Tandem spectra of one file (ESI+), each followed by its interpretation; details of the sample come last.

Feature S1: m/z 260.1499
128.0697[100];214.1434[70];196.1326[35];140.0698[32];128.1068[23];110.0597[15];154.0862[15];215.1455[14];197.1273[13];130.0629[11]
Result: Likely formula C12H21NO5 ([M+H]+, ion C12H22NO5+). tR 34 s.
Annotated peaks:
  214.1434 = C11H20NO3+
  196.1326 = C11H18NO2+
  154.0862 = C8H12NO2+
  140.0698 = C7H10NO2+
  128.1068 = C7H14NO+
  128.0697 = C6H10NO2+
  110.0597 = C6H8NO+
Chance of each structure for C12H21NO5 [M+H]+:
  CC(=O)C(CCC(=O)O)NC(CC(C)C)C(=O)O (in silico): 0.17
  something else: 0.83

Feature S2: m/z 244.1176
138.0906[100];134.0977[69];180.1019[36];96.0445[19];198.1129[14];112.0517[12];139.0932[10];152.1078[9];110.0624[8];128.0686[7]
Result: Likely formula C11H17NO5 ([M+H]+, ion C11H18NO5+). tR 135 s.
Annotated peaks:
  198.1129 = C10H16NO3+
  180.1019 = C10H14NO2+
  152.1078 = C9H14NO+
  138.0906 = C8H12NO+
  134.0977 = C9H12N+
  96.0445 = C5H6NO+

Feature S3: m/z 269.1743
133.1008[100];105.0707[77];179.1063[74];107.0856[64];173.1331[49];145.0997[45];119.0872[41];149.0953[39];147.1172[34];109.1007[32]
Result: Composition C15H25O4+; not identified further. tR 152 s.
Annotated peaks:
  179.1063 = C11H15O2+
  173.1331 = C13H17+
  149.0953 = C10H13O+
  147.1172 = C11H15+
  133.1008 = C10H13+
  119.0872 = C9H11+
  109.1007 = C8H13+
  107.0856 = C8H11+
  105.0707 = C8H9+
Chance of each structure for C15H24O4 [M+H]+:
  Deoxydihydro-artemisinin, CC1CCC2C(C)C(O)OC3OC4(C)CCC1C32O4: 0.06
  CC1CCC2C(C)COC3OC4(C)CCC1C32OO4: 0.04
  something else: 0.90

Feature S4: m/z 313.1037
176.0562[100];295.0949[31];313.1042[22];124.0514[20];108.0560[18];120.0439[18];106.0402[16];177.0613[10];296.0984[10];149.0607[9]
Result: Best structure, with high confidence: Pteroic acid, Nc1nc(O)c2nc(CNc3ccc(C(=O)O)cc3)cnc2n1 (C14H12N6O3, [M+H]+). Likely class: Pteridines and derivatives. tR 156 s.
Annotated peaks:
  313.1042 = precursor
  295.0949 = C14H11N6O2+
  176.0562 = C7H6N5O+ from *Cc1cnc2nc(N)nc(O)c2n1
  149.0607 = C9H9O2+
  124.0514 = C5H6N3O+
  120.0439 = C7H6NO+
  108.0560 = C5H6N3+
  106.0402 = C5H4N3+
Chance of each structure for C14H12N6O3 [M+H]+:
  Pteroic acid, Nc1nc(O)c2nc(CNc3ccc(C(=O)O)cc3)cnc2n1: 0.97
  something else: 0.03

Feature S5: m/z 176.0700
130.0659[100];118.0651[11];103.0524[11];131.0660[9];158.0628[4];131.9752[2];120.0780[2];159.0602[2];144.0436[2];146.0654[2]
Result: Likely formula C10H9NO2 ([M+H]+, ion C10H10NO2+). Likely class: Indoles and derivatives. tR 168 s.
Annotated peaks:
  130.0659 = C9H8N+
  118.0651 = C8H8N+
Chance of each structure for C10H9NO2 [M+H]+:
  Indole-3-acetic acid, O=C(O)Cc1c[nH]c2ccccc12: 0.37
  something else: 0.63

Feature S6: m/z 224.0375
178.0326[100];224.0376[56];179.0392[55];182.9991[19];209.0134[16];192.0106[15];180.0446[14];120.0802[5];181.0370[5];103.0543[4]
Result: Likely formula C10H9NO3S ([M+H]+, ion C10H10NO3S+). tR 200 s.
Annotated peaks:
  224.0376 = precursor
  192.0106 = C9H6NO2S+
  178.0326 = C9H8NOS+
  120.0802 = C8H10N+

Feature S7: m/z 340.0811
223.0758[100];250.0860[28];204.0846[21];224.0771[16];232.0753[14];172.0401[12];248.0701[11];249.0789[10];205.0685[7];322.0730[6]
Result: Likely formula C18H13NO6 ([M+H]+, ion C18H14NO6+). tR 202 s.
Annotated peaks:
  322.0730 = C18H12NO5+
  250.0860 = C16H12NO2+
  248.0701 = C16H10NO2+
  232.0753 = C16H10NO+
  223.0758 = C15H11O2+
  172.0401 = C10H6NO2+
Chance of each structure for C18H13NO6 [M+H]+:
  3,4-bis(4-hydroxyphenyl)-1H-pyrrole-2,5-dicarboxylic acid, O=C(O)c1[nH]c(C(=O)O)c(-c2ccc(O)cc2)c1-c1ccc(O)cc1: 0.38
  3,4-bis(3-hydroxyphenyl)-1H-pyrrole-2,5-dicarboxylic acid, O=C(O)c1[nH]c(C(=O)O)c(-c2cccc(O)c2)c1-c1cccc(O)c1: 0.12
  O=C(O)c1ccc2nc(C(=O)O)cc(Cc3ccc(O)c(O)c3)c2c1: 0.11
  O=C(O)c1cc2cc(O)c(O)cc2c(Cc2ccc3c(c2)OCO3)n1: 0.04
  O=C(O)c1ccc2c(c1)C(=O)N(C(Cc1ccccc1)C(=O)O)C2=O: 0.03
  something else: 0.32

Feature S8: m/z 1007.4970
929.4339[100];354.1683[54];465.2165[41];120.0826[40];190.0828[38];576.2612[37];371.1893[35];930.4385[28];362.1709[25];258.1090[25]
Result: No annotation. tR 245 s.

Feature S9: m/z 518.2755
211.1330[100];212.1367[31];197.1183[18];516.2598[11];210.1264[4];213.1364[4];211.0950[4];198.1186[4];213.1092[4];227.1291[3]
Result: Unknown. tR 252 s.

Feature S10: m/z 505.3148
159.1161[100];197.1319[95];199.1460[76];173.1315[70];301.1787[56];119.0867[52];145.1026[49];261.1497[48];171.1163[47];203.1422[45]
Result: Composition C29H45O7+; not identified further. tR 264 s.
Annotated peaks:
  301.1787 = C19H25O3+
  261.1497 = C16H21O3+
  203.1422 = C14H19O+
  197.1319 = C15H17+
  173.1315 = C13H17+
  171.1163 = C13H15+
  159.1161 = C12H15+
  145.1026 = C11H13+
  119.0867 = C9H11+
Chance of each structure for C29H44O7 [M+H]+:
  COC(=O)CCC(C)C1CCC2C3C(OC(C)=O)CC4CC(OC(C)=O)CCC4(C)C3CC(=O)C12C: 0.05
  COC(=O)CCC(C)C1CCC2C3C(OC(C)=O)CC4C(OC(C)=O)C(=O)CCC4(C)C3CCC12C: 0.04
  COC(=O)CCC(C)C1CCC2C3CCC4CC(OC(C)=O)CCC4(C)C3C(=O)C(OC(C)=O)C12C: 0.04
  something else: 0.87

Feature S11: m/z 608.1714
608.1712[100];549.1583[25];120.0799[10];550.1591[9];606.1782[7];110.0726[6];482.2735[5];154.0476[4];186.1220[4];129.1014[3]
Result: Unassigned. tR 273 s.

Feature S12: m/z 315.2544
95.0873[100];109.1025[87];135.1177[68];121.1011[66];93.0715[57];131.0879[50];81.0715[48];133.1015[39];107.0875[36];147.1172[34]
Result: Likely formula C18H34O4 ([M+H]+, ion C18H35O4+). tR 335 s.
Annotated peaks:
  147.1172 = C11H15+
  135.1177 = C10H15+
  133.1015 = C10H13+
  121.1011 = C9H13+
  109.1025 = C8H13+
  95.0873 = C7H11+
  93.0715 = C7H9+
  81.0715 = C6H9+
Chance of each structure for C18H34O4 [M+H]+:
  18-hydroxy-(9,10)-epoxy-octadecanoate, O=C(O)CCCCCCCC1OC1CCCCCCCCO: 0.11
  something else: 0.89

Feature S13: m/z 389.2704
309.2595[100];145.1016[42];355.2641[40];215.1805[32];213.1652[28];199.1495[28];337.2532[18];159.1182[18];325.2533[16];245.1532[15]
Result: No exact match. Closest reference: 12-Ketolithocholic acid, CC(CCC(=O)O)C1CCC2C3CCC4CC(O)CCC4(C)C3CC(=O)C12C ([M+H]+ 391.2843), shifted by -2.0157 (-H2). Likely C24H36O4, observed as [M+H]+. Likely change: two fewer hydrogens (one more ring or double bond). The scaffold is a hypothesis. tR 338 s.
Annotated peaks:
  325.2533 = C23H33O+
  309.2595 = C23H33+
  245.1532 = C16H21O2+
  215.1805 = C16H23+
  213.1652 = C16H21+
  199.1495 = C15H19+
  159.1182 = C12H15+
  145.1016 = C11H13+

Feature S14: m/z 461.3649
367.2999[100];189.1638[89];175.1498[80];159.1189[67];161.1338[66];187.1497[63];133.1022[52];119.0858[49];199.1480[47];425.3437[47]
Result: Likely formula C29H48O4 ([M+H]+, ion C29H49O4+). tR 368 s.
Annotated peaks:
  425.3437 = C29H45O2+
  367.2999 = C26H39O+
  199.1480 = C15H19+
  189.1638 = C14H21+
  187.1497 = C14H19+
  175.1498 = C13H19+
  161.1338 = C12H17+
  133.1022 = C10H13+
  119.0858 = C9H11+

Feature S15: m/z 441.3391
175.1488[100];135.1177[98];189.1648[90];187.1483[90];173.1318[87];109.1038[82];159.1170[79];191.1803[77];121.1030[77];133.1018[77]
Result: Level 3: related to the [M+H]+ ion of Betulonic acid, C=C(C)C1CCC2(C(=O)O)CCC3(C)C(CCC4C5(C)CCC(=O)C(C)(C)C5CCC43C)C12, with -CH2 (-14.0157 Da). That gives C29H44O3 ([M+H]+). The scaffold is a hypothesis. tR 376 s.
Annotated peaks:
  191.1803 = C14H23+
  189.1648 = C14H21+
  187.1483 = C14H19+
  175.1488 = C13H19+
  173.1318 = C13H17+
  159.1170 = C12H15+
  135.1177 = C10H15+
  133.1018 = C10H13+
  121.1030 = C9H13+

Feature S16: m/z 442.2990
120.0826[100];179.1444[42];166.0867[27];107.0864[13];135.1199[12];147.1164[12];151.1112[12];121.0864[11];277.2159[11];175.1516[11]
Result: Likely formula C27H39NO4 ([M+H]+, ion C27H40NO4+). tR 409 s.
Annotated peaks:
  277.2159 = C18H29O2+
  179.1444 = C12H19O+
  166.0867 = C9H12NO2+
  151.1112 = C10H15O+
  147.1164 = C11H15+
  120.0826 = C8H10N+
  107.0864 = C8H11+

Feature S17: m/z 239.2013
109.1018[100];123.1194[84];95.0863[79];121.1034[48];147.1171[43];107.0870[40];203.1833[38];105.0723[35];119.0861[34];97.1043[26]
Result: Composition C15H27O2+; not identified further. tR 412 s.
Annotated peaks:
  119.0861 = C9H11+
  109.1018 = C8H13+
  107.0870 = C8H11+
  95.0863 = C7H11+

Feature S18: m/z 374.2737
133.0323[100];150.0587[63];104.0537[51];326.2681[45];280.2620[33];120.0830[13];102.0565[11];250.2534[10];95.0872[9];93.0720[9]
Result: Likely formula C20H39NO3S ([M+H]+, ion C20H40NO3S+). tR 450 s.
Annotated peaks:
  326.2681 = C19H36NO3+
  280.2620 = C18H34NO+
  250.2534 = C17H32N+
  150.0587 = C5H12NO2S+
  133.0323 = C5H9O2S+
  120.0830 = C5H14NS+
  104.0537 = C4H10NS+
  102.0565 = C4H8NO2+
  95.0872 = C7H11+

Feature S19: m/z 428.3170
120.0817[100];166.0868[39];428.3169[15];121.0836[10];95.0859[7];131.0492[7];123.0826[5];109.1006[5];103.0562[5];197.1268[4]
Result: Likely formula C27H41NO3 ([M+H]+, ion C27H42NO3+). tR 476 s.
Annotated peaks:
  428.3169 = precursor
  166.0868 = C9H12NO2+
  131.0492 = C9H7O+
  120.0817 = C8H10N+
  109.1006 = C8H13+
  95.0859 = C7H11+

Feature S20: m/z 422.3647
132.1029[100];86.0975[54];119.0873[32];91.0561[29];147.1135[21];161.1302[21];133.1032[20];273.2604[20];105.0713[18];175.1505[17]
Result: Composition C26H48NO3+; not identified further. tR 519 s.
Annotated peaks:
  273.2604 = C20H33+
  132.1029 = C6H14NO2+
  119.0873 = C9H11+
  105.0713 = C8H9+
  86.0975 = C5H12N+

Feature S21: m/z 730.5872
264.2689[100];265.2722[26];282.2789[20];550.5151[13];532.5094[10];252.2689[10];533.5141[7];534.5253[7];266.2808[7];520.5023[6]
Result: Formula only (level 4): C41H79NO9, [M+H]+. tR 563 s.
Annotated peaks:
  534.5253 = C35H68NO2+
  533.5141 = C39H65+
  532.5094 = C35H66NO2+
  282.2789 = C18H36NO+
  264.2689 = C18H34N+
  252.2689 = C17H34N+

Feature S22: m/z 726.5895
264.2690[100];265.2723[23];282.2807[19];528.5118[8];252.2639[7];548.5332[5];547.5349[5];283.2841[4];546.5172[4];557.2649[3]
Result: Fragments are those of a hexosylceramide. Mass fits HexCer 18:1;O2/18:1, C42H79NO8, as [M+H]+. tR 588 s.
Annotated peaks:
  282.2807 = C18H36NO+
  264.2690 = C18H34N+

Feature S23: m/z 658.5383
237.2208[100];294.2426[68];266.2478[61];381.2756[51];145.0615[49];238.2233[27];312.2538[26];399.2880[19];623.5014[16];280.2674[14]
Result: Best ion formula, uncertain: C36H72N3O7+. Another ion of the same compound would help confirm this. tR 590 s.
Annotated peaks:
  623.5014 = C36H67N2O6+
  399.2880 = C21H39N2O5+
  312.2538 = C18H34NO3+
  294.2426 = C18H32NO2+
  266.2478 = C17H32NO+
  237.2208 = C16H29O+
  145.0615 = C5H9N2O3+

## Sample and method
Species: Mus musculus
MS platform: impact
Method: C18 RP-UHPLC, Bruker Maxis Impact, positive ESI
Extract: methanol-water (1:1)
Material: caecum tissue
Health: healthy
Title: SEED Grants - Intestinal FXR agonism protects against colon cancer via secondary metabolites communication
